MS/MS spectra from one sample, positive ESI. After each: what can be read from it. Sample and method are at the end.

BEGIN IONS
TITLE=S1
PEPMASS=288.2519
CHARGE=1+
70.0647 4 C4H8N+
88.0750 40 C4H10NO+
106.0855 100 C4H12NO2+ (loss of C12H22O)
227.1987 19 C14H27O2+ (loss of C2H7NO)
END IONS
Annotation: The ion is C16H34NO3+. Class: Fatty Acyls. RT 9.0 min.

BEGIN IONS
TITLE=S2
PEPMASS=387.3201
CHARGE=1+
69.0702 12 C5H9+
83.0852 7 C6H11+
86.0962 19 C5H12N+
123.1163 8 C9H15+
142.1581 19 C9H20N+
154.9834 6
160.1694 11 C9H22NO+
172.9933 6
351.2995 100 C21H39N2O2+ (loss of 2 H2O)
352.3008 18
END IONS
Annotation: Likely formula C21H42N2O4 ([M+H]+, ion C21H43N2O4+). RT 9.1 min.

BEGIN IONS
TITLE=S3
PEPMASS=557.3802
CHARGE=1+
81.0695 9 C6H9+
85.0644 19 C5H9O+
111.0793 7 C7H11O+
113.0956 50 C7H13O+
123.0796 9 C8H11O+
125.0594 35 C7H9O2+
125.0954 100 C8H13O+
126.0995 11
141.0900 18 C8H13O2+
171.1148 7
END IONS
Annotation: The ion is C34H53O6+. RT 9.2 min.

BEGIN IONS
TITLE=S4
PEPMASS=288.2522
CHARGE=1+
88.0751 48 C4H10NO+
106.0856 100 C4H12NO2+ (loss of C12H22O)
227.1994 38 C14H27O2+ (loss of C2H7NO)
228.2027 5
270.2414 6 C16H32NO2+ (loss of H2O)
288.2518 12 C16H34NO3+ precursor
END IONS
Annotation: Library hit: Lauryl diethanolamide; C16H33NO3; [M+H]+; CCCCCCCCCCCC(=O)N(CCO)CCO. Chain, branch and double-bond positions are not determined. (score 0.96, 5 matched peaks). RT 9.0 min.

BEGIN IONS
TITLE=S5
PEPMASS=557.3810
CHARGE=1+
85.0654 22
111.0802 7 C7H11O+
113.0954 41 C7H13O+
123.0806 13 C8H11O+
125.0592 33 C7H9O2+
125.0958 100 C8H13O+
137.0958 8 C9H13O+
141.0900 11 C8H13O2+
157.0997 7 C12H13+
195.1008 8 C11H15O3+
END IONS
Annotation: The ion is C34H53O6+. RT 9.1 min.

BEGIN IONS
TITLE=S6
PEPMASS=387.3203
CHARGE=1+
81.0693 5 C6H9+
86.0959 8 C5H12N+
123.1161 5 C9H15+
142.1582 10 C9H20N+
160.1691 13 C9H22NO+
211.1801 6 C12H23N2O+ (loss of C9H20O3)
351.2991 100 C21H39N2O2+ (loss of 2 H2O)
352.3026 20
END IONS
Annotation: Likely formula C21H42N2O4 ([M+H]+, ion C21H43N2O4+). RT 9.0 min.

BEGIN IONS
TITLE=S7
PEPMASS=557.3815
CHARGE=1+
85.0637 30 C5H9O+
95.0850 12 C7H11+
113.0956 100 C7H13O+
123.0810 21
125.0587 40 C7H9O2+
125.0957 71 C8H13O+
137.0965 12
141.0931 16
145.0989 12
172.0963 57
END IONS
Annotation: The ion is C34H53O6+. RT 9.0 min.

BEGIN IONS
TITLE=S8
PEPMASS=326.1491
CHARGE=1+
140.0497 15 C10H6N+ (loss of C8H14N2O3)
167.0596 100 C11H7N2+ (loss of C7H13NO3)
168.0605 6
170.9568 7
185.0704 57 C11H9N2O+ (loss of C7H11NO2)
213.0648 7 C12H9N2O2+ (loss of C6H11NO)
248.9183 4
280.1429 79 C17H18N3O+ (loss of CH2O2)
281.1485 6
326.1497 22 C18H20N3O3+ precursor
END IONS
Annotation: Likely formula C18H19N3O3 ([M+H]+, ion C18H20N3O3+). RT 9.0 min.
Chance of each structure for C18H19N3O3 [M+H]+: 0.12 CCC(C)C(NC(=O)c1cc2c(cn1)[nH]c1ccccc12)C(=O)O | 0.09 CCC(C)C(NC(=O)c1nccc2c1[nH]c1ccccc12)C(=O)O (in silico) | 0.05 CC(C)CC(NC(=O)c1cc2c(cn1)[nH]c1ccccc12)C(=O)O | 0.74 not listed

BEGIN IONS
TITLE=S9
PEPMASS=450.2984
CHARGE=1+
91.0539 40 C7H7+
93.0694 70 C7H9+
105.0685 23 C8H9+
119.0848 15 C9H11+
121.0644 100 C8H9O+
138.1269 36 C9H16N+
149.0589 39 C9H9O2+
183.1167 14 C14H15+
302.2462 23 C20H32NO+ (loss of C9H8O2)
450.3001 25 C29H40NO3+ precursor
END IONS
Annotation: Likely formula C29H39NO3 ([M+H]+, ion C29H40NO3+). RT 9.2 min.
Chance of each structure for C29H39NO3 [M+H]+: 0.39 heronamide C, CCCC=CC=CCC1CC=CC=C(C)C=CC=CC(O)C(O)C=C(C)C=CC=CC(=O)N1 | 0.09 CCCC=CC=CCC1C=CC=C(C)C=CC=CCC(O)C(O)C=C(C)C=CC=CC(=O)N1 | 0.52 not listed

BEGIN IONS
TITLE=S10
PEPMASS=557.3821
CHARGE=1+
85.0636 13 C5H9O+
107.0850 6 C8H11+
111.0788 6
113.0954 40 C7H13O+
123.0805 15 C8H11O+
125.0590 37 C7H9O2+
125.0954 100 C8H13O+
126.0983 8
139.0741 6 C8H11O2+
195.1004 13 C11H15O3+
END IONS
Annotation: The ion is C34H53O6+. RT 9.2 min.

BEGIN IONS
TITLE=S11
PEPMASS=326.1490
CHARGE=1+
140.0490 18 C10H6N+ (loss of C8H14N2O3)
167.0596 99 C11H7N2+ (loss of C7H13NO3)
168.0626 5
185.0702 47 C11H9N2O+ (loss of C7H11NO2)
186.0747 5
213.0650 8 C12H9N2O2+ (loss of C6H11NO)
280.1431 100 C17H18N3O+ (loss of CH2O2)
281.1464 13
326.1483 33 C18H20N3O3+ precursor
END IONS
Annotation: Likely formula C18H19N3O3 ([M+H]+, ion C18H20N3O3+). RT 8.9 min.
Chance of each structure for C18H19N3O3 [M+H]+: 0.12 CCC(C)C(NC(=O)c1cc2c(cn1)[nH]c1ccccc12)C(=O)O | 0.09 CCC(C)C(NC(=O)c1nccc2c1[nH]c1ccccc12)C(=O)O (in silico) | 0.05 CC(C)CC(NC(=O)c1cc2c(cn1)[nH]c1ccccc12)C(=O)O | 0.74 not listed

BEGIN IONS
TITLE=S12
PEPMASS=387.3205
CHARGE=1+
69.0698 5 C5H9+
81.0691 5 C6H9+
86.0961 8 C5H12N+
123.1163 5 C9H15+
142.1586 13 C9H20N+
160.1691 13 C9H22NO+
211.1796 7 C12H23N2O+ (loss of C9H20O3)
351.2999 100 C21H39N2O2+ (loss of 2 H2O)
352.3029 17
END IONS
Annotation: Likely formula C21H42N2O4 ([M+H]+, ion C21H43N2O4+). RT 9.0 min.

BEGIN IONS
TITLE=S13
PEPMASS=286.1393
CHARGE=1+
83.0600 8 C4H7N2+
88.0211 100 C3H6NS+ (loss of C10H18N2S)
115.0324 18 C4H7N2S+ (loss of C9H17NS)
115.9619 13 C3H2NS2+ (loss of C10H22N2)
159.0037 40 C5H7N2S2+ (loss of C8H17N)
196.0238 42
197.0260 6
204.0618 37 C7H14N3S2+ (loss of C6H10)
241.0808 39 C11H17N2S2+ (loss of C2H7N)
286.1403 25 C13H24N3S2+ precursor
END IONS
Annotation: Likely formula C13H23N3S2 ([M+H]+, ion C13H24N3S2+). RT 8.9 min.
Chance of each structure for C13H23N3S2 [M+H]+: 0.19 CN(C)C(=S)C(=NC1CCCCC1)C(=S)N(C)C (in silico) | 0.81 not listed

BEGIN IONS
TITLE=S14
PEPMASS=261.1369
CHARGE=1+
91.0539 12 C7H7+ (loss of C11H10N2)
103.0528 2 C8H7+ (loss of C10H10N2)
115.0540 10 C9H7+ (loss of C9H10N2)
128.0612 8 C10H8+•
129.0688 6 C10H9+ (loss of C8H8N2)
156.0805 3 C11H10N+ (loss of C7H7N)
169.0750 8 C11H9N2+ (loss of C7H8)
183.0911 5 C12H11N2+ (loss of C6H6)
244.1687 4
261.1371 100 C18H17N2+ precursor
END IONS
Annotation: Likely formula C18H16N2 ([M+H]+, ion C18H17N2+). RT 9.1 min.

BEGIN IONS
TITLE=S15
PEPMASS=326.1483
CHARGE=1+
140.0487 19 C10H6N+ (loss of C8H14N2O3)
167.0593 100 C11H7N2+ (loss of C7H13NO3)
168.0632 7
185.0696 46 C11H9N2O+ (loss of C7H11NO2)
186.0714 4
213.0650 9 C12H9N2O2+ (loss of C6H11NO)
280.1430 98 C17H18N3O+ (loss of CH2O2)
281.1458 11
326.1483 34 C18H20N3O3+ precursor
END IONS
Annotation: Likely formula C18H19N3O3 ([M+H]+, ion C18H20N3O3+). RT 8.9 min.
Chance of each structure for C18H19N3O3 [M+H]+: 0.12 CCC(C)C(NC(=O)c1cc2c(cn1)[nH]c1ccccc12)C(=O)O | 0.09 CCC(C)C(NC(=O)c1nccc2c1[nH]c1ccccc12)C(=O)O (in silico) | 0.05 CC(C)CC(NC(=O)c1cc2c(cn1)[nH]c1ccccc12)C(=O)O | 0.74 not listed

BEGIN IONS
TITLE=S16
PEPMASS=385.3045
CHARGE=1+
81.0697 19 C6H9+
102.0908 100 C5H12NO+
123.1163 31 C9H15+
140.1431 10 C9H18N+
153.1015 12 C8H13N2O+
210.1478 26 C12H20NO2+ (loss of C9H21NO2)
228.1589 12 C12H22NO3+ (loss of C9H19NO)
349.2834 82 C21H37N2O2+ (loss of 2 H2O)
350.2860 13
367.2945 34 C21H39N2O3+ (loss of H2O)
END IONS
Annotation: Likely formula C21H40N2O4 ([M+H]+, ion C21H41N2O4+). RT 8.8 min.

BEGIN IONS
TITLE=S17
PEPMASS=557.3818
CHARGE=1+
85.0649 12 C5H9O+
107.0847 6 C8H11+
113.0953 40 C7H13O+
123.0793 11 C8H11O+
125.0590 36 C7H9O2+
125.0953 100 C8H13O+
126.0993 6
141.0905 7 C8H13O2+
195.1005 10 C11H15O3+
525.3546 8 C33H49O5+ (loss of CH4O)
END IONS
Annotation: The ion is C34H53O6+. RT 9.2 min.

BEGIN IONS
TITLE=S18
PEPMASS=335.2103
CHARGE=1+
94.0652 4 C6H8N+
106.0648 18 C7H8N+
118.0651 2 C8H8N+
119.0732 4 C8H9N+•
134.0955 11 C9H12N+
135.0802 7 C9H11O+
144.0804 4 C10H10N+ (loss of C12H17NO)
158.0947 3 C11H12N+ (loss of C11H15NO)
162.0910 27 C10H12NO+ (loss of C12H15N)
335.2098 100 C22H27N2O+ precursor
END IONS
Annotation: Best ion formula, uncertain: C22H27N2O+. RT 9.1 min.

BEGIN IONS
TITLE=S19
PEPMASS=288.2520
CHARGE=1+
88.0749 58 C4H10NO+
106.0858 100 C4H12NO2+ (loss of C12H22O)
107.0898 8
211.1434 9
227.1985 14 C14H27O2+ (loss of C2H7NO)
270.2422 5 C16H32NO2+ (loss of H2O)
288.2485 8 C16H34NO3+ precursor
END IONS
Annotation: The ion is C16H34NO3+. Class: Fatty Acyls. RT 9.1 min.

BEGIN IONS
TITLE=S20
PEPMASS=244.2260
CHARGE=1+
44.0487 22
57.0704 27 C4H9+ (loss of C10H21NO2)
62.0600 71 C2H8NO+ (loss of C12H22O)
81.0694 20 C6H9+ (loss of C8H21NO2)
85.1006 38 C6H13+ (loss of C8H17NO2)
95.0849 81 C7H11+ (loss of C7H19NO2)
109.1006 43 C8H13+ (loss of C6H17NO2)
183.1740 24 C12H23O+ (loss of C2H7NO)
226.2146 76 C14H28NO+ (loss of H2O)
227.1989 100 C14H27O2+ (loss of NH3)
END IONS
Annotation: [M+H]+ of N-lauroylethanolamine (C14H29NO2); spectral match. N(CCO)C(=O)CCCCCCCCCCC Branching and double-bond position are not determined by this spectrum. RT 9.1 min.

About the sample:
Organism or sample type: Streptomyces sp. BRA-346
Mass spectrometer: ESI-qQTOF Impact II
Sample metadata: medium: A1 medium; extract: ethyl acetate crude extract; treatment: ampicillin; dose: 100 ug/ml
Data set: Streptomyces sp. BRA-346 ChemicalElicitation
